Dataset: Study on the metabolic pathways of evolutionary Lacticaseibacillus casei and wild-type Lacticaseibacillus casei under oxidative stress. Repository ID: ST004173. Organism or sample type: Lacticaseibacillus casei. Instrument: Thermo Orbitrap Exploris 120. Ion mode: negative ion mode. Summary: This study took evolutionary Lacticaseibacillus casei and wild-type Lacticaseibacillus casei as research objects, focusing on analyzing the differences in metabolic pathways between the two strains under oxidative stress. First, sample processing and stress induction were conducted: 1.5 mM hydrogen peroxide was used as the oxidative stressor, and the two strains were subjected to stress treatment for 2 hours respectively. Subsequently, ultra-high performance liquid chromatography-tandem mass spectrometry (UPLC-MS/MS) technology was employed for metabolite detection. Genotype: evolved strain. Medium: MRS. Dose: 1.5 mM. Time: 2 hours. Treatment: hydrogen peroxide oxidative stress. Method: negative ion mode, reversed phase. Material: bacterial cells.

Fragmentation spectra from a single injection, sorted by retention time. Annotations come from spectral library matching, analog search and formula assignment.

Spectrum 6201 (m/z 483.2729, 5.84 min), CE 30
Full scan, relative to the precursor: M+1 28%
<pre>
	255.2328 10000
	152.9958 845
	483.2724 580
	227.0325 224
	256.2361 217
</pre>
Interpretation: Level 3: LPG 16:0 | C22H45O9P | [M-H]-. The spectrum gives chain length, not branching or attachment site.
Peaks: 152.9958 C3H6O5P-; 255.2328 C16H31O2-; 483.2724 C22H44O9P- (precursor)

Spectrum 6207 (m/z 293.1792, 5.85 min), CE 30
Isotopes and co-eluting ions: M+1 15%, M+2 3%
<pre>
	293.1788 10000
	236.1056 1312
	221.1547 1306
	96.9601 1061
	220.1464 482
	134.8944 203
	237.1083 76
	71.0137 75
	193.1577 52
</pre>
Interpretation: Level 2: Myristyl sulfate | C14H30O4S | [M-H]- | CCCCCCCCCCCCCCOS(=O)(=O)O Chain isomers are possible. Belongs to Organic acids and derivatives / Organic sulfuric acids and derivatives.
Peaks: 71.0137 C3H3O2-; 96.9601 HO4S-; 221.1547 C14H21O2- (loss of H8O2S); 293.1788 C14H29O4S- (precursor)

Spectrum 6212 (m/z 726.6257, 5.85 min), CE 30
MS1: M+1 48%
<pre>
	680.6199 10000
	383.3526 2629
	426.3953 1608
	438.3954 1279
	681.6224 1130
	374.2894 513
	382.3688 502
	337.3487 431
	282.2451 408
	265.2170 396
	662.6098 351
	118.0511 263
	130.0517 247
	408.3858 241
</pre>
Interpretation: Ion formula C43H84NO7-; adduct and structure open. Likely class: Sphingolipids.
Peaks: 337.3487 C23H45O-; 382.3688 C24H48NO2-; 383.3526 C24H47O3-; 426.3953 C26H52NO3-; 438.3954 C27H52NO3-; 680.6199 C42H82NO5- (loss of CH2O2)

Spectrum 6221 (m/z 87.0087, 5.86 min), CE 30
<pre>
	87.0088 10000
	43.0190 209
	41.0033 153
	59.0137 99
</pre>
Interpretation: Ion formula C3H3O3-; adduct and structure open.
Peaks: 41.0033 C2HO- (loss of CH2O2); 43.0190 C2H3O- (loss of CO2); 59.0137 C2H3O2- (loss of CO); 87.0088 C3H3O3- (precursor)

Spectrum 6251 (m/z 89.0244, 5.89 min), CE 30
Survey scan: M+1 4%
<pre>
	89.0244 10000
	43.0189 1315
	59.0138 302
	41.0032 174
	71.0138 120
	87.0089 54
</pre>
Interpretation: Ion formula C3H5O3-; adduct and structure open. May be an in-source fragment.
Peaks: 41.0032 C2HO- (loss of CH4O2); 43.0189 C2H3O- (loss of CH2O2); 59.0138 C2H3O2- (loss of CH2O); 71.0138 C3H3O2- (loss of H2O); 89.0244 C3H5O3- (precursor)

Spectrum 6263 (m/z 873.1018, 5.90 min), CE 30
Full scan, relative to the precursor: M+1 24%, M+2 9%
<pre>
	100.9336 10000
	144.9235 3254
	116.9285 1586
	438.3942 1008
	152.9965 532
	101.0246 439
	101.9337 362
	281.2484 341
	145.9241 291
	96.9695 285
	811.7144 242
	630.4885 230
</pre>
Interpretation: Unassigned.

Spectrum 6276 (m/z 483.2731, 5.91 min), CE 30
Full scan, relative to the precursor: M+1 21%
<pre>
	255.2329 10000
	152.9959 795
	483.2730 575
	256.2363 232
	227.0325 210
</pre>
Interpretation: LPG 16:0, C22H45O9P, [M-H]-; lysophosphatidylglycerol by its class-specific fragments.
Peaks: 152.9959 C3H6O5P-; 255.2329 C16H31O2-; 483.2730 C22H44O9P- (precursor)

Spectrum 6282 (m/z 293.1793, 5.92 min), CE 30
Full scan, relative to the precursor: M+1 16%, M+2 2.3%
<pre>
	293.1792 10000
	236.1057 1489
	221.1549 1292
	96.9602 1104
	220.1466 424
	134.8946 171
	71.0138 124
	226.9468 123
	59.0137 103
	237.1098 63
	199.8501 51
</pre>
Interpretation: Myristyl sulfate, C14H30O4S, [M-H]-, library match (level 2). SMILES CCCCCCCCCCCCCCOS(=O)(=O)O The spectrum does not place double bonds or branches. Class: Organic acids and derivatives > Organic sulfuric acids and derivatives.
Peaks: 59.0137 C2H3O2-; 71.0138 C3H3O2-; 96.9602 HO4S-; 221.1549 C14H21O2- (loss of H8O2S); 293.1792 C14H29O4S- (precursor)

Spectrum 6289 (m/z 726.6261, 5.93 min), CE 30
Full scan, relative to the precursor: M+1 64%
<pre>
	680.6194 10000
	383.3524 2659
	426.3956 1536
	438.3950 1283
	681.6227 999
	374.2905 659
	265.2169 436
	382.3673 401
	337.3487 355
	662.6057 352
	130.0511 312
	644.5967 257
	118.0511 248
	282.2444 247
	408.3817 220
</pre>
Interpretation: Ion formula C43H84NO7-; adduct and structure open. Likely class: Sphingolipids.
Peaks: 265.2169 C17H29O2-; 374.2905 C20H40NO5-; 383.3524 C24H47O3-; 426.3956 C26H52NO3-; 438.3950 C27H52NO3-; 680.6194 C42H82NO5- (loss of CH2O2)

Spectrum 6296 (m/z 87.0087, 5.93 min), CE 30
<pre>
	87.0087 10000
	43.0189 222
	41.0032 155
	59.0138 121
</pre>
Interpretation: Ion formula C3H3O3-; adduct and structure open.
Peaks: 41.0032 C2HO- (loss of CH2O2); 43.0189 C2H3O- (loss of CO2); 59.0138 C2H3O2- (loss of CO); 87.0087 C3H3O3- (precursor)

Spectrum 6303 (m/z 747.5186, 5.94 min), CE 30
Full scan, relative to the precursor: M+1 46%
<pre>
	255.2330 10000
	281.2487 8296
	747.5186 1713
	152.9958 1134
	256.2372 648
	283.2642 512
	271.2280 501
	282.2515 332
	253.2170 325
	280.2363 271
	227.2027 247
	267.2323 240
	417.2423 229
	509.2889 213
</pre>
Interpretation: phosphatidylglycerol (or its isomer BMP); PG 16:0_18:1; C40H77O10P; [M-H]-. Double-bond positions are not determined.
Peaks: 152.9958 C3H6O5P-; 255.2330 C16H31O2-; 271.2280 C16H31O3-; 281.2487 C18H33O2-; 283.2642 C18H35O2-; 747.5186 C40H76O10P- (precursor)

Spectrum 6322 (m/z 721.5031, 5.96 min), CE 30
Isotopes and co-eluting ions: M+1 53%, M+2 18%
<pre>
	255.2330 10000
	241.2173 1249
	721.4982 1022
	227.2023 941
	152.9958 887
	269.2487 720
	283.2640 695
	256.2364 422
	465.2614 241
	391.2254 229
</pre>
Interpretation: Lipid: PG 16:0_16:0 (C38H75O10P, [M-H]-). Branching and the place of the chain on the backbone are not determined.
Peaks: 152.9958 C3H6O5P-; 227.2023 C14H27O2-; 241.2173 C15H29O2-; 255.2330 C16H31O2-; 269.2487 C17H33O2-; 283.2640 C18H35O2-; 721.4982 C38H74O10P- (precursor)

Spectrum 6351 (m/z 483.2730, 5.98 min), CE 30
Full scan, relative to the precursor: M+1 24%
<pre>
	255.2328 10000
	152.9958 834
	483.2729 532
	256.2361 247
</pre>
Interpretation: Lipid: LPG 16:0 (C22H45O9P, [M-H]-). The spectrum gives chain length, not branching or attachment site.
Peaks: 152.9958 C3H6O5P-; 255.2328 C16H31O2-; 483.2729 C22H44O9P- (precursor)

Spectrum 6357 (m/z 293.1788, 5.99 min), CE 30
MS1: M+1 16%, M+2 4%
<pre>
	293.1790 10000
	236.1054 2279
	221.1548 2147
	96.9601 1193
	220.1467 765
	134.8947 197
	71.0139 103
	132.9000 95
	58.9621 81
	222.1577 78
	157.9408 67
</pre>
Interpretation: Putatively Myristyl sulfate (C14H30O4S, [M-H]-): CCCCCCCCCCCCCCOS(=O)(=O)O Branching and double-bond position are not determined by this spectrum. Compound class: Organic acids and derivatives > Organic sulfuric acids and derivatives.
Peaks: 71.0139 C3H3O2-; 96.9601 HO4S-; 221.1548 C14H21O2- (loss of H8O2S); 293.1790 C14H29O4S- (precursor)

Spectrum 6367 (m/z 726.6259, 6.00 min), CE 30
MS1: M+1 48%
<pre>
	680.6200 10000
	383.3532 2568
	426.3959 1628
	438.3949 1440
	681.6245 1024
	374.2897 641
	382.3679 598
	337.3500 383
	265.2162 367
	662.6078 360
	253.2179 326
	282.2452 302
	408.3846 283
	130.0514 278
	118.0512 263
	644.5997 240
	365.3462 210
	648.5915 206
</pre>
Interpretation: Ion formula C43H84NO7-; adduct and structure open. Likely class: Sphingolipids.
Peaks: 383.3532 C24H47O3-; 426.3959 C26H52NO3-; 438.3949 C27H52NO3-; 680.6200 C42H82NO5- (loss of CH2O2)

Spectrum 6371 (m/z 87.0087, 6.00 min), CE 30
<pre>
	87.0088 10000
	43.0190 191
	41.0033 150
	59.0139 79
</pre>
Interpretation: Ion formula C3H3O3-; adduct and structure open.
Peaks: 41.0033 C2HO- (loss of CH2O2); 43.0190 C2H3O- (loss of CO2); 59.0139 C2H3O2- (loss of CO); 87.0088 C3H3O3- (precursor)

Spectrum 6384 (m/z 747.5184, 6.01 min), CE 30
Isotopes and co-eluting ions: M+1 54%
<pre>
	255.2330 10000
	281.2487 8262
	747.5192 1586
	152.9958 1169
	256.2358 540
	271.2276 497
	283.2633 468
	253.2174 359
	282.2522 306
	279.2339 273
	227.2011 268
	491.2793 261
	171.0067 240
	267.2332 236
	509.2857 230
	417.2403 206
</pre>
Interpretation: Head-group and chain ions give phosphatidylglycerol (or its isomer BMP): PG 16:0_18:1, C40H77O10P, [M-H]-. Double-bond positions are not determined.
Peaks: 152.9958 C3H6O5P-; 255.2330 C16H31O2-; 271.2276 C16H31O3-; 281.2487 C18H33O2-; 747.5192 C40H76O10P- (precursor)

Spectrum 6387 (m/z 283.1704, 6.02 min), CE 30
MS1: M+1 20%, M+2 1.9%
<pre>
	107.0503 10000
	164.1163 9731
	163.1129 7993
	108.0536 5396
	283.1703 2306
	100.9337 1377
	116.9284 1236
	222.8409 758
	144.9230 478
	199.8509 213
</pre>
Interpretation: Ion C19H23O2-, likely [M-H]- of C19H24O2; structure open. Likely class: Benzene and substituted derivatives.
Peaks: 107.0503 C7H7O-; 163.1129 C11H15O-; 283.1703 C19H23O2- (precursor)
Ranked candidates for C19H24O2 [M-H]-: Cc1ccc(O)c(Cc2cc(C)cc(C(C)(C)C)c2O)c1, p=0.38; none of these, p=0.62

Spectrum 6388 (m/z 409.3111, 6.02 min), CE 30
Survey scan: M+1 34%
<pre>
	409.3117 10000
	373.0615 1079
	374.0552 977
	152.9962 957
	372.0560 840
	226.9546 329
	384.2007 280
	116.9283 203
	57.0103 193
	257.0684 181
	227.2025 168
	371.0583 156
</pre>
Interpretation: No confident match or formula.

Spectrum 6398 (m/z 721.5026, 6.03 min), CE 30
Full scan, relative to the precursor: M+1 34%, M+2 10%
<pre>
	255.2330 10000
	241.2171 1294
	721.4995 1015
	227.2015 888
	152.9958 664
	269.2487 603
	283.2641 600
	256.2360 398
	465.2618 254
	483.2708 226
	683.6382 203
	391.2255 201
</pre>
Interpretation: Lipid: PG 16:0_16:0 (C38H75O10P, [M-H]-). The spectrum gives chain length, not branching or attachment site.
Peaks: 152.9958 C3H6O5P-; 227.2015 C14H27O2-; 241.2171 C15H29O2-; 255.2330 C16H31O2-; 269.2487 C17H33O2-; 283.2641 C18H35O2-; 721.4995 C38H74O10P- (precursor)
